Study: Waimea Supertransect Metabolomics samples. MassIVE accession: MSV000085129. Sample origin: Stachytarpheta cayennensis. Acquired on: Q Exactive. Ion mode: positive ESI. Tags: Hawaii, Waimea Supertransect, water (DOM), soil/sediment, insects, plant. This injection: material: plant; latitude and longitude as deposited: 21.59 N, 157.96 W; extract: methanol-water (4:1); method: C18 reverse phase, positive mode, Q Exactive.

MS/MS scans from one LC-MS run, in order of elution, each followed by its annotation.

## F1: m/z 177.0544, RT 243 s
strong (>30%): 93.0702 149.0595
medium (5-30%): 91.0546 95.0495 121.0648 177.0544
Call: Ion formula C10H9O3+; adduct and structure open. Likely class: Benzofurans.
Fragment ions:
  91.0546 C7H7+ loss of C3H2O3
  93.0702 C7H9+ loss of C3O3
  95.0495 C6H7O+ loss of C4H2O2
  121.0648 C8H9O+ loss of C2O2
  149.0595 C9H9O2+ loss of CO
  177.0544 C10H9O3+ (precursor)

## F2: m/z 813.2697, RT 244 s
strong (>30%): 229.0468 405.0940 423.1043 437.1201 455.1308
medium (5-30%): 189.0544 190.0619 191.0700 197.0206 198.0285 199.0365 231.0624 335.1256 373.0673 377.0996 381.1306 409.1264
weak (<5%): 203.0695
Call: No confident match or formula.

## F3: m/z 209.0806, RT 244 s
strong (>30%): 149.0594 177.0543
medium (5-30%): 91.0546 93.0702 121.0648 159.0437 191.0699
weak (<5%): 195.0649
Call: Ion formula C11H13O4+; adduct and structure open.
Fragment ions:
  91.0546 C7H7+ loss of C4H6O4
  93.0702 C7H9+ loss of C4H4O4
  121.0648 C8H9O+ loss of C3H4O3
  149.0594 C9H9O2+ loss of C2H4O2
  159.0437 C10H7O2+ loss of CH6O2
  177.0543 C10H9O3+ loss of CH4O
  191.0699 C11H11O3+ loss of H2O
  195.0649 C10H11O4+ loss of CH2

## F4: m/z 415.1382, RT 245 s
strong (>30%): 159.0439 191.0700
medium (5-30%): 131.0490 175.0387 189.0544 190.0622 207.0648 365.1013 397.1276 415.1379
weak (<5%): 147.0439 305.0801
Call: Ion formula C22H23O8+; adduct and structure open.
Fragment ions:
  131.0490 C9H7O+
  147.0439 C9H7O2+
  159.0439 C10H7O2+
  175.0387 C10H7O3+
  189.0544 C11H9O3+
  190.0622 C11H10O3+•
  191.0700 C11H11O3+
  207.0648 C11H11O4+
  365.1013 C21H17O6+ loss of CH6O2
  397.1276 C22H21O7+ loss of H2O
  415.1379 C22H23O8+ (precursor)

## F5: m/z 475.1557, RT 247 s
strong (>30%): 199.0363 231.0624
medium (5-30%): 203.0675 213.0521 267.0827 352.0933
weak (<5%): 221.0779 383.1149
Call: Ion formula C22H28NaO10+; adduct and structure open.
Fragment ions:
  199.0363 C10H8NaO3+
  203.0675 C10H12NaO3+
  213.0521 C11H10NaO3+
  221.0779 C10H14NaO4+
  231.0624 C11H12NaO4+
Structure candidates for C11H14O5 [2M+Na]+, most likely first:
  Genipin, COC(=O)C1=COC(O)C2C(CO)=CCC12, p=30%
  other, p=70%

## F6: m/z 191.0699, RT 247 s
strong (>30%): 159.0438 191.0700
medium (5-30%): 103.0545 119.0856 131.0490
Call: Ion formula C11H11O3+; adduct and structure open. May be an in-source fragment.
Fragment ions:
  103.0545 C8H7+ loss of C3H4O3
  119.0856 C9H11+ loss of C2O3
  131.0490 C9H7O+ loss of C2H4O2
  159.0438 C10H7O2+ loss of CH4O
  191.0700 C11H11O3+ (precursor)

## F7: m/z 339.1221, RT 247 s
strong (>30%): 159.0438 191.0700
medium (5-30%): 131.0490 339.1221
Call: Ion formula C20H19O5+; adduct and structure open.
Fragment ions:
  131.0490 C9H7O+
  159.0438 C10H7O2+ loss of C10H12O3
  191.0700 C11H11O3+ loss of C9H8O2
  339.1221 C20H19O5+ (precursor)

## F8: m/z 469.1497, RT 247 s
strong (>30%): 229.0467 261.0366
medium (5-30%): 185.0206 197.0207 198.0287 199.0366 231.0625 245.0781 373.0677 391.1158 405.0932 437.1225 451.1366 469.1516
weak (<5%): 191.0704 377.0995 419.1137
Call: Level 4: C19H18FN10O4+.
Fragment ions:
  191.0704 C11H11O3+
  229.0467 C9H5N6O2+
  231.0625 C9H7N6O2+
  245.0781 C10H9N6O2+
  261.0366 C9H5N6O4+
  405.0932 C17H11N9O4+•
  419.1137 C18H12FN10O2+ loss of CH6O2
  437.1225 C18H14FN10O3+ loss of CH4O
  469.1516 C19H18FN10O4+ (precursor)

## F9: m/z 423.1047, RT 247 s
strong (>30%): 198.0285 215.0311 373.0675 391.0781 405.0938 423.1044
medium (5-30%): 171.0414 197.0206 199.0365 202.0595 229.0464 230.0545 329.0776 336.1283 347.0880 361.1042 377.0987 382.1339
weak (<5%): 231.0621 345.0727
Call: Likely formula C21H20O8 ([M+Na]+, ion C21H20NaO8+).
Fragment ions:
  171.0414 C9H8NaO2+
  197.0206 C10H6NaO3+
  198.0285 C10H7NaO3+•
  199.0365 C10H8NaO3+
  215.0311 C10H8NaO4+
  229.0464 C11H10NaO4+ loss of C10H10O4
  230.0545 C11H11NaO4+•
  231.0621 C11H12NaO4+ loss of C10H8O4
  345.0727 C19H14NaO5+ loss of C2H6O3
  361.1042 C20H18NaO5+ loss of CH2O3
  405.0938 C21H18NaO7+ loss of H2O
  423.1044 C21H20NaO8+ (precursor)

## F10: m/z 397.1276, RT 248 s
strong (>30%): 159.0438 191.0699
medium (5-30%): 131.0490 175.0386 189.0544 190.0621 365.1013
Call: Ion formula C22H21O7+; adduct and structure open.
Fragment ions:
  131.0490 C9H7O+
  159.0438 C10H7O2+
  175.0386 C10H7O3+
  189.0544 C11H9O3+
  190.0621 C11H10O3+•
  191.0699 C11H11O3+
  365.1013 C21H17O6+ loss of CH4O

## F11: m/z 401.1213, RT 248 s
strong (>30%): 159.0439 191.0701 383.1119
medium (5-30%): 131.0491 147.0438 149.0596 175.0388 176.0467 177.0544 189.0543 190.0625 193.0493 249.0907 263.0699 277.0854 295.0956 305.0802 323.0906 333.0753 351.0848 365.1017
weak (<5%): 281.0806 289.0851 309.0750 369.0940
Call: Ion formula C21H21O8+; adduct and structure open.
Fragment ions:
  131.0491 C9H7O+
  147.0438 C9H7O2+
  149.0596 C9H9O2+
  159.0439 C10H7O2+
  175.0388 C10H7O3+
  177.0544 C10H9O3+
  189.0543 C11H9O3+
  191.0701 C11H11O3+
  193.0493 C10H9O4+
  249.0907 C17H13O2+ loss of C4H8O6
  263.0699 C17H11O3+ loss of C4H10O5
  277.0854 C18H13O3+ loss of C3H8O5
  281.0806 C17H13O4+ loss of C4H8O4
  305.0802 C19H13O4+ loss of C2H8O4
  333.0753 C20H13O5+ loss of CH8O3
  365.1017 C21H17O6+ loss of 2 H2O
  383.1119 C21H19O7+ loss of H2O

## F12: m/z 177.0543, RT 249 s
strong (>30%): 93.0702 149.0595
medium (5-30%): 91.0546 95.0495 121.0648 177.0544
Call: Ion formula C10H9O3+; adduct and structure open.
Fragment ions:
  91.0546 C7H7+ loss of C3H2O3
  93.0702 C7H9+ loss of C3O3
  95.0495 C6H7O+ loss of C4H2O2
  121.0648 C8H9O+ loss of C2O2
  149.0595 C9H9O2+ loss of CO
  177.0544 C10H9O3+ (precursor)

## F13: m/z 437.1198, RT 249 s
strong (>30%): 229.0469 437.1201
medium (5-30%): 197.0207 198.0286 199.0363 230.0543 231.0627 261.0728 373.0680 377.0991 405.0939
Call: Likely formula C22H22O8 ([M+Na]+, ion C22H22NaO8+).
Fragment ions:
  197.0207 C10H6NaO3+
  198.0286 C10H7NaO3+•
  199.0363 C10H8NaO3+
  229.0469 C11H10NaO4+
  231.0627 C11H12NaO4+
  261.0728 C12H14NaO5+ loss of C10H8O3
  377.0991 C20H18NaO6+ loss of C2H4O2
  405.0939 C21H18NaO7+ loss of CH4O
  437.1201 C22H22NaO8+ (precursor)

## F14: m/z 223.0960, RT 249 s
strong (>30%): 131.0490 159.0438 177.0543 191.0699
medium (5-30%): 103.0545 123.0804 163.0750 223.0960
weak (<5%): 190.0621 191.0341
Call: Likely formula C12H14O4 ([M+H]+, ion C12H15O4+).
Fragment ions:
  103.0545 C8H7+ loss of C4H8O4
  123.0804 C8H11O+ loss of C4H4O3
  131.0490 C9H7O+ loss of C3H8O3
  159.0438 C10H7O2+ loss of C2H8O2
  163.0750 C10H11O2+ loss of C2H4O2
  177.0543 C10H9O3+ loss of C2H6O
  191.0699 C11H11O3+ loss of CH4O
  223.0960 C12H15O4+ (precursor)
Structure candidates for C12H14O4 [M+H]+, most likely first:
  dimethyl 2-benzylpropanedioate, COC(=O)C(Cc1ccccc1)C(=O)OC, p=6%
  dimethyl 3,3a,6,6a-tetrahydropentalene-1,4-dicarboxylate, COC(=O)C1=CCC2C(C(=O)OC)=CCC12, p=4%
  other, p=90%

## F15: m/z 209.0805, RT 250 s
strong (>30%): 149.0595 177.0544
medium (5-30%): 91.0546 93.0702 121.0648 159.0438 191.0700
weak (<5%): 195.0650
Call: Ion formula C11H13O4+; adduct and structure open.
Fragment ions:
  91.0546 C7H7+ loss of C4H6O4
  93.0702 C7H9+ loss of C4H4O4
  121.0648 C8H9O+ loss of C3H4O3
  149.0595 C9H9O2+ loss of C2H4O2
  159.0438 C10H7O2+ loss of CH6O2
  177.0544 C10H9O3+ loss of CH4O
  191.0700 C11H11O3+ loss of H2O
  195.0650 C10H11O4+ loss of CH2

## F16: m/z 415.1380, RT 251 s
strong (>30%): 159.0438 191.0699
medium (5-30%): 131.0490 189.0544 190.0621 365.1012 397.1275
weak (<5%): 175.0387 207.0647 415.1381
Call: Ion formula C22H23O8+; adduct and structure open.
Fragment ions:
  131.0490 C9H7O+
  159.0438 C10H7O2+
  175.0387 C10H7O3+
  189.0544 C11H9O3+
  191.0699 C11H11O3+
  207.0647 C11H11O4+
  397.1275 C22H21O7+ loss of H2O
  415.1381 C22H23O8+ (precursor)

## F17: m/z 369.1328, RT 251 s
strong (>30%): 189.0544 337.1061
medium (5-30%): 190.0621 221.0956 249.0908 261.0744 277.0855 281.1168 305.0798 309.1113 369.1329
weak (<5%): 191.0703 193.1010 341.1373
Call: Ion formula C21H21O6+; adduct and structure open.
Fragment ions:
  189.0544 C11H9O3+ loss of C10H12O3
  191.0703 C11H11O3+ loss of C10H10O3
  193.1010 C15H13+ loss of C6H8O6
  221.0956 C16H13O+ loss of C5H8O5
  249.0908 C17H13O2+ loss of C4H8O4
  277.0855 C18H13O3+ loss of C3H8O3
  281.1168 C18H17O3+ loss of C3H4O3
  369.1329 C21H21O6+ (precursor)

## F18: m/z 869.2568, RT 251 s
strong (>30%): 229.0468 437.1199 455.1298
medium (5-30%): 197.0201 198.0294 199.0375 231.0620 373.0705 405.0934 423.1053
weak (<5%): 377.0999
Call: No annotation.

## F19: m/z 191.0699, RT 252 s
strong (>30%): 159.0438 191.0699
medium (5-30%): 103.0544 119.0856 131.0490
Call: Ion formula C11H11O3+; adduct and structure open. May be an in-source fragment.
Fragment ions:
  103.0544 C8H7+ loss of C3H4O3
  119.0856 C9H11+ loss of C2O3
  131.0490 C9H7O+ loss of C2H4O2
  159.0438 C10H7O2+ loss of CH4O
  191.0699 C11H11O3+ (precursor)

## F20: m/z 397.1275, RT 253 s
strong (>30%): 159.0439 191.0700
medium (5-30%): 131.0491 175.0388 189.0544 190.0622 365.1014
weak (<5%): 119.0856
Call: Ion formula C22H21O7+; adduct and structure open.
Fragment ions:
  119.0856 C9H11+
  131.0491 C9H7O+
  159.0439 C10H7O2+
  175.0388 C10H7O3+
  189.0544 C11H9O3+
  190.0622 C11H10O3+•
  191.0700 C11H11O3+
  365.1014 C21H17O6+ loss of CH4O
